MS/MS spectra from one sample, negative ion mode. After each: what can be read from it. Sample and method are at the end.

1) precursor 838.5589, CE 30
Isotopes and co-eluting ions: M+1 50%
168.044 6 C4H11NO4P-
224.070 5 C7H15NO5P-
251.203 5
253.218 30 C16H29O2-
277.217 100 C18H29O2-
278.222 4
279.233 85 C18H31O2-
280.237 6
303.233 28 C20H31O2-
305.248 8 C20H33O2-
502.296 3
504.315 4
764.525 31 C43H75NO8P- loss of C3H6O2
765.527 5
Call: Fragments are those of a phosphatidylcholine. Mass fits PC 18:2_18:3, C44H78NO8P, as [M+CH3COO]-. RT = 499 s

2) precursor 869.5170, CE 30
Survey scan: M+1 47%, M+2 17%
109.063 9
142.885 9
152.996 13 C3H6O5P-
241.012 42 C6H10O8P-
269.250 40 C17H33O2-
287.203 15
296.835 11
297.039 14 C9H14O9P-
301.218 20
567.291 13
869.516 100 C46H78O13P- precursor
Call: Fragments are those of a phosphatidylinositol. Mass fits PI 17:0_20:5, C46H79O13P, as [M-H]-. Double-bond positions are not determined. RT = 500 s

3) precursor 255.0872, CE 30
87.009 86 C3H3O3-
173.045 100 C7H9O5- loss of C5H6O
224.922 51
Call: Ion formula C12H15O6-; adduct and structure open. RT = 501 s

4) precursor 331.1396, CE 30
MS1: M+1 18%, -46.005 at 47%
57.038 7
57.045 7
59.014 100 C2H3O2-
87.009 13 C3H3O3-
271.120 11
276.343 8
Call: Ion formula C15H23O8-; adduct and structure open. RT = 501 s

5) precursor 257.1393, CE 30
59.014 39 C2H3O2-
87.009 49 C3H3O3-
153.092 62 C9H13O2-
257.141 100 C13H21O5- precursor
Call: Ion formula C13H21O5-; adduct and structure open. RT = 501 s

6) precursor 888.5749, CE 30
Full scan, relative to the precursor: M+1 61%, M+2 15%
168.044 4
224.070 3
257.227 5 C19H29-
301.217 23 C20H29O2-
303.233 33 C20H31O2-
305.249 100 C20H33O2-
306.250 6
526.300 3
814.542 16
Call: Lipid: PC 40:8 (C48H80NO8P, [M+CH3COO]-). RT = 503 s

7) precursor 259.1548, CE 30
59.014 79 C2H3O2-
67.094 16
73.029 26 C3H5O2-
87.008 100 C3H3O3-
97.065 18 C6H9O-
99.045 22 C5H7O2-
143.071 17 C7H11O3-
176.950 17
246.208 16
259.156 50 C13H23O5- precursor
Call: Ion formula C13H23O5-; adduct and structure open. RT = 500 s

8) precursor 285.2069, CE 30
59.014 98 C2H3O2-
60.027 26
87.009 29 C3H3O3-
111.132 25
121.029 65 C7H5O2-
145.990 26
285.208 100 C16H29O4- precursor
Call: Ion formula C16H29O4-; adduct and structure open. RT = 503 s

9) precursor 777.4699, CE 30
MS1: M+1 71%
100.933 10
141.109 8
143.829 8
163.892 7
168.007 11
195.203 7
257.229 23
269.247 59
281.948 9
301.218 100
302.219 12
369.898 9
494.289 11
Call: Unassigned. RT = 500 s

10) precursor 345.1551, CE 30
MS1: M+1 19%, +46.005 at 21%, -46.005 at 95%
57.035 17 C3H5O-
57.902 16
59.014 100 C2H3O2-
87.009 44 C3H3O3-
113.061 21 C6H9O2-
174.221 17
312.278 15
345.156 35 C16H25O8- precursor
Call: Ion formula C16H25O8-; adduct and structure open. RT = 499 s

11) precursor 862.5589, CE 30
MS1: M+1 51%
93.094 6
101.041 6 C8H5-
167.903 7
241.076 6
257.229 22
279.233 84 C18H31O2-
301.217 100 C20H29O2-
302.223 8
303.232 15 C20H31O2-
365.869 7
504.312 7
788.525 26 C45H75NO8P- loss of C3H6O2
Call: PC 18:2_20:5, C46H78NO8P, [M+CH3COO]-; phosphatidylcholine by its class-specific fragments. RT = 501 s

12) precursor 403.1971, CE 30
57.035 30 C3H5O-
59.014 100 C2H3O2-
61.988 26
97.066 55 C6H9O-
113.061 22 C6H9O2-
262.221 23
262.297 26
403.195 23 C19H31O9- precursor
Call: Ion formula C19H31O9-; adduct and structure open. RT = 498 s

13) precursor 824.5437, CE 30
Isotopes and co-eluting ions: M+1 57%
99.009 15 C4H3O3-
107.022 11
197.064 12
241.219 40
267.233 23 C17H31O2-
275.202 43 C18H27O2-
277.219 17
301.217 100 C20H29O2-
463.913 12
568.392 14
750.504 50
Call: PC 35:5, C43H76NO8P, [M+CH3COO]-; phosphatidylcholine by its class-specific fragments. RT = 500 s

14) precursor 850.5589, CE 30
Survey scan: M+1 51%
89.977 10
129.018 11 C5H5O4-
265.218 36 C17H29O2-
267.232 100 C17H31O2-
279.234 43
289.217 50 C19H29O2-
301.216 19
303.232 50 C20H31O2-
414.870 12
776.523 37 C44H75NO8P- loss of C3H6O2
Call: Lipid: PC 37:6 (C45H78NO8P, [M+CH3COO]-). Sum composition; the individual chains are not resolved. RT = 501 s

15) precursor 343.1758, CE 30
59.014 100 C2H3O2-
139.077 35 C8H11O2-
201.827 26
307.701 31
317.027 34
Call: Ion formula C17H27O7-; adduct and structure open. RT = 501 s

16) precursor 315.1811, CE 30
59.014 100 C2H3O2-
87.009 22 C3H3O3-
315.182 29 C16H27O6- precursor
Call: Ion formula C16H27O6-; adduct and structure open. RT = 502 s

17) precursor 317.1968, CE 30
57.035 16 C3H5O-
59.014 100 C2H3O2-
87.009 33 C3H3O3-
99.045 67 C5H7O2-
113.061 21 C6H9O2-
145.820 13
211.767 13
298.836 13
317.199 29 C16H29O6- precursor
Call: Ion formula C16H29O6-; adduct and structure open. RT = 501 s

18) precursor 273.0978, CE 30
59.014 87 C2H3O2-
73.030 23 C3H5O2-
87.009 32 C3H3O3-
169.087 26 C9H13O3-
213.077 100 C10H13O5- loss of C2H4O2
273.098 83 C12H17O7- precursor
Call: Ion formula C12H17O7-; adduct and structure open. RT = 498 s

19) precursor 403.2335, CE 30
59.014 100 C2H3O2-
64.043 22
87.008 32 C3H3O3-
97.066 37 C6H9O-
101.026 25
113.061 31 C6H9O2-
153.055 28 C8H9O3-
Call: Ion formula C20H35O8-; adduct and structure open. RT = 503 s

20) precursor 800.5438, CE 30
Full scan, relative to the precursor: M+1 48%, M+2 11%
168.043 3
239.202 4 C15H27O2-
241.217 38 C15H29O2-
265.217 4 C17H29O2-
277.217 100 C18H29O2-
278.220 6
279.233 9 C18H31O2-
466.294 6 C22H45NO7P-
726.508 26 C40H73NO8P- loss of C3H6O2
727.513 4
Call: Head-group and chain ions give phosphatidylcholine: PC 15:0_18:3, C41H76NO8P, [M+CH3COO]-. RT = 501 s

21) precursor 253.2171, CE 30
84.080 10
171.103 14
209.155 60 C13H21O2- loss of C3H8
253.218 100 C16H29O2- precursor
Call: Ion formula C16H29O2-; adduct and structure open. Possibly formed in the source. RT = 498 s

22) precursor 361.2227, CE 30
59.014 100 C2H3O2-
99.045 24 C5H7O2-
101.025 23 C4H5O3-
113.061 23 C6H9O2-
Call: Ion formula C18H33O7-; adduct and structure open. RT = 502 s

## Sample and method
Sample origin: Caenorhabditis elegans
Acquired on: Thermo Orbitrap ID-X Tribrid
Study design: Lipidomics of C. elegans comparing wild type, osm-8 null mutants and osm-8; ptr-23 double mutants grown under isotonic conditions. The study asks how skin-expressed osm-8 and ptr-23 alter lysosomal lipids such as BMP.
Material: whole worms (day 1 adults)
Medium: NGM plates with OP50, 51 mM NaCl
Time: day 1 adult
Genotype: osm-8(dr170) mutant
Method: negative mode lipidomics, C18
Study: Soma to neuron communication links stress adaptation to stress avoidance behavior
